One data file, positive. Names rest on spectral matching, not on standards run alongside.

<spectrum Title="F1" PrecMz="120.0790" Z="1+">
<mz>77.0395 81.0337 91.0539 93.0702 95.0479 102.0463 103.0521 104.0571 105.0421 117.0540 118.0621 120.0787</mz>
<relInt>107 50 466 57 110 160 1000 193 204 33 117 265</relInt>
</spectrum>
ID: Ion formula C8H10N+; adduct and structure open. (p = 1.00). Retention time: 33 s.
Peaks:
91.0539 C7H7+ (loss of CH3N)
93.0702 C7H9+ (loss of HCN)
103.0521 C8H7+ (loss of NH3)

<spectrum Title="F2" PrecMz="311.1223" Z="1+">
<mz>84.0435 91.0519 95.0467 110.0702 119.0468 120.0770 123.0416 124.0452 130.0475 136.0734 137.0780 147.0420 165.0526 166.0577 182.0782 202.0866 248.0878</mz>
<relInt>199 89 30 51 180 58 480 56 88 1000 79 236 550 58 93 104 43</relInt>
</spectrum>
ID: [M+H]+, C14H18N2O6, C(Cc1ccc(O)cc1)(NC(=O)CCC(N)C(=O)O)C(=O)O, Glutamyltyrosine [level 2]. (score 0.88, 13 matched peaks). Retention time: 36 s.
Peaks:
84.0435 C4H6NO+
91.0519 C7H7+ benzyl/tropylium
95.0467 C6H7O+
119.0468 C8H7O+
123.0416 C7H7O2+
130.0475 C5H8NO3+
147.0420 C9H7O2+
165.0526 C9H9O3+
182.0782 C9H12NO3+
248.0878 C13H14NO4+ (loss of CH5NO2)

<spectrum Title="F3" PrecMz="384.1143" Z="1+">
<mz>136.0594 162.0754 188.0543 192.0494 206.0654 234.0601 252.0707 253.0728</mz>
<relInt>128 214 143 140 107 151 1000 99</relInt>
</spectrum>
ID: Neutral formula C14H17N5O8 ([M+H]+); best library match S-N6-succinyladenosine, SMILES n1cnc2c(ncn2C2OC(CO)C(O)C2O)c1NC(CC(=O)O)C(=O)O. Retention time: 43 s.
Peaks:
252.0707 C9H10N5O4+

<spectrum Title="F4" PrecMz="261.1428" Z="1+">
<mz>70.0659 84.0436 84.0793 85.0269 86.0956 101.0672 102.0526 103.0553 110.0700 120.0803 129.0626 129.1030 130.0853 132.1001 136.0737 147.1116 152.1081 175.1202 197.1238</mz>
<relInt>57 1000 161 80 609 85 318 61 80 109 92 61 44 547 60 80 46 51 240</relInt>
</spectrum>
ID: C11H21N2O5+; most likely C11H20N2O5 as [M+H]+. No structure assigned. (p = 0.97). Retention time: 44 s.
Peaks:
84.0436 C4H6NO+
84.0793 C5H10N+
85.0269 C4H5O2+
86.0956 C5H12N+
102.0526 C4H8NO2+
130.0853 C6H12NO2+
132.1001 C6H14NO2+
147.1116 C6H15N2O2+
Ranked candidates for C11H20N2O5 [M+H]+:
Glu-Leu, CC(C)CC(NC(=O)C(N)CCC(=O)O)C(=O)O 0.50
glutamylisoleucine, CCC(C)C(NC(=O)C(N)CCC(=O)O)C(=O)O 0.04
something else 0.46

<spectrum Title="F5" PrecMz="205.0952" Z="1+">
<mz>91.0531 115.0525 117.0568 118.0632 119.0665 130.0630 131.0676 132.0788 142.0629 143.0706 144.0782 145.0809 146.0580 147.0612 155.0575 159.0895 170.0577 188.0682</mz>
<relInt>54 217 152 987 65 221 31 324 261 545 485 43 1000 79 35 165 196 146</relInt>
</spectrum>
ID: Neutral formula C11H12N2O2 ([M+H]+); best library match Tryptophan, SMILES NC(Cc1c[nH]c2ccccc12)C(=O)O. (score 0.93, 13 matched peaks). Retention time: 56 s.
Peaks:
91.0531 C7H7+
115.0525 C9H7+ (loss of C2H6N2O2)
118.0632 C8H8N+ (loss of C3H5NO2)
130.0630 C9H8N+ indolylmethyl (quinolinium)
132.0788 C9H10N+ (loss of C2H3NO2)
142.0629 C10H8N+ (loss of CH5NO2)
144.0782 C10H10N+ (loss of CH3NO2)
146.0580 C9H8NO+ (loss of C2H5NO)
159.0895 C10H11N2+ tryptophan immonium
170.0577 C11H8NO+ (loss of H2O + NH3)
188.0682 C11H10NO2+ (loss of NH3)

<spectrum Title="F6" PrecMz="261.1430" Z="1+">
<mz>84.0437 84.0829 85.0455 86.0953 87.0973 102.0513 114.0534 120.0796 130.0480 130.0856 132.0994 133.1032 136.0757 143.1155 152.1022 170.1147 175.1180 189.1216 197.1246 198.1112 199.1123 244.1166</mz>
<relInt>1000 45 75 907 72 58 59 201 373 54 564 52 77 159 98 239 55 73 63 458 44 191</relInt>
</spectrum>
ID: C11H20N2O5, [M+H]+: gamma-Glutamylleucine or an isomer (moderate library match). CC(C)CC(NC(=O)CCC(N)C(=O)O)C(=O)O. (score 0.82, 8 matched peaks). Retention time: 60 s.
Peaks:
84.0437 C4H6NO+
86.0953 C5H12N+
130.0480 C5H8NO3+
132.0994 C6H14NO2+
170.1147 C9H16NO2+ (loss of C2H5NO3)
198.1112 C10H16NO3+ (loss of CH5NO2)
244.1166 C11H18NO5+ (loss of NH3)

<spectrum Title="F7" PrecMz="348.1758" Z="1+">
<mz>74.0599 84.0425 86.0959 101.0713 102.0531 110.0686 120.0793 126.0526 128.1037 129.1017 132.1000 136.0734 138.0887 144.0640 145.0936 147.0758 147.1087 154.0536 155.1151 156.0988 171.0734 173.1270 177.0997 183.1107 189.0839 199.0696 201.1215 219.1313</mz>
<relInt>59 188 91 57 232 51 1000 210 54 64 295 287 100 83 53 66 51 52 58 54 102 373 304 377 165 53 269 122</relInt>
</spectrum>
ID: C14H26N3O7+; most likely C14H25N3O7 as [M+H]+. No structure assigned. (p = 0.97). Retention time: 61 s.
Peaks:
74.0599 C3H8NO+
84.0425 C4H6NO+
86.0959 C5H12N+
101.0713 C4H9N2O+
102.0531 C4H8NO2+
110.0686 C5H8N3+
126.0526 C6H8NO2+
129.1017 C6H13N2O+
132.1000 C6H14NO2+
138.0887 C8H12NO+
144.0640 C6H10NO3+
147.0758 C5H11N2O3+
155.1151 C8H15N2O+
156.0988 C8H14NO2+
171.0734 C7H11N2O3+
173.1270 C8H17N2O2+
177.0997 C10H13N2O+
183.1107 C9H15N2O2+
189.0839 C7H13N2O4+
199.0696 C8H11N2O4+
201.1215 C9H17N2O3+
219.1313 C9H19N2O4+

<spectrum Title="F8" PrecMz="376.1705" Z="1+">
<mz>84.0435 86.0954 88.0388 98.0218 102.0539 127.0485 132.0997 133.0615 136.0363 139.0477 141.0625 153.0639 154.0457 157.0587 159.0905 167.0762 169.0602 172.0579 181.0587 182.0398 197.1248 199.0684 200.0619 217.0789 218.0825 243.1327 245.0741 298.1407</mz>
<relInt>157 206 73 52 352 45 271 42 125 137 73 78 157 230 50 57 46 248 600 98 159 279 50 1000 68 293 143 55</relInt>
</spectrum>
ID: C15H26N3O8+; most likely C15H25N3O8 as [M+H]+. No structure assigned. (p = 0.97). Retention time: 67 s.
Peaks:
84.0435 C4H6NO+
86.0954 C5H12N+
88.0388 C3H6NO2+
98.0218 C4H4NO2+
102.0539 C4H8NO2+
127.0485 C5H7N2O2+
132.0997 C6H14NO2+
136.0363 C7H6NO2+
139.0477 C6H7N2O2+
153.0639 C7H9N2O2+
157.0587 C6H9N2O3+
159.0905 C10H11N2+
169.0602 C7H9N2O3+
172.0579 C7H10NO4+
181.0587 C8H9N2O3+
182.0398 C3H8N3O6+
197.1248 C10H17N2O2+
199.0684 C8H11N2O4+
217.0789 C8H13N2O5+
243.1327 C11H19N2O4+
245.0741 C9H13N2O6+
Ranked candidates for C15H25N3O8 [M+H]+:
Asp-Glu-Leu, CC(C)CC(NC(=O)C(CCC(=O)O)NC(=O)C(N)CC(=O)O)C(=O)O 0.10
Asp-Glu-Ile, CCC(C)C(NC(=O)C(CCC(=O)O)NC(=O)C(N)CC(=O)O)C(=O)O 0.07
Glu-Asp-Ile, CCC(C)C(NC(=O)C(CC(=O)O)NC(=O)C(N)CCC(=O)O)C(=O)O 0.04
something else 0.79

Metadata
Source: Mus musculus
MS platform: impact
Study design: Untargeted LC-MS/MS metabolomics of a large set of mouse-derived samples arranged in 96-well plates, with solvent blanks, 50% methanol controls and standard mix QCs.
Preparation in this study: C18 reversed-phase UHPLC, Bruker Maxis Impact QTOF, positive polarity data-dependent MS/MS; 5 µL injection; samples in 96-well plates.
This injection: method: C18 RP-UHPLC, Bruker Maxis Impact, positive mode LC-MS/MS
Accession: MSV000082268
